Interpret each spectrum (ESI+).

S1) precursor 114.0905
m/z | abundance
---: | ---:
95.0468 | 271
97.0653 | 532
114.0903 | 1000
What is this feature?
Ion formula C6H12NO+; adduct and structure open. Estimated probability 0.97. Retention 3.6 min.
Annotated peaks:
- 97.0653: C6H9O+ loss of NH3
- 114.0903: C6H12NO+ (precursor)

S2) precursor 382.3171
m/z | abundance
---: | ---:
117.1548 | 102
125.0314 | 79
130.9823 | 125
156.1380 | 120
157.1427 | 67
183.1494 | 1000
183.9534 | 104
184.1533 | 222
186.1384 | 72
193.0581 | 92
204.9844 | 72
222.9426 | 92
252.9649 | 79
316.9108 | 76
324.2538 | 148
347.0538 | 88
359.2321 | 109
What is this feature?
Ion formula C20H40N5O2+; adduct and structure open. This ion alone may not settle the call. Estimated probability 0.90. Retention 3.4 min.
Annotated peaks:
- 156.1380: C9H18NO+
- 183.1494: C10H19N2O+
- 324.2538: C17H32N4O2+•

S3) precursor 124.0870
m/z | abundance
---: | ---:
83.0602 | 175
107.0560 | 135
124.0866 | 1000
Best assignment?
Ion formula C6H10N3+; adduct and structure open. Estimated probability 0.99. Retention 8.6 min.
Annotated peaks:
- 83.0602: C4H7N2+ loss of C2H3N
- 124.0866: C6H10N3+ (precursor)

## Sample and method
Organism listed for the study: Homo sapiens
MS platform: maXis
Preparation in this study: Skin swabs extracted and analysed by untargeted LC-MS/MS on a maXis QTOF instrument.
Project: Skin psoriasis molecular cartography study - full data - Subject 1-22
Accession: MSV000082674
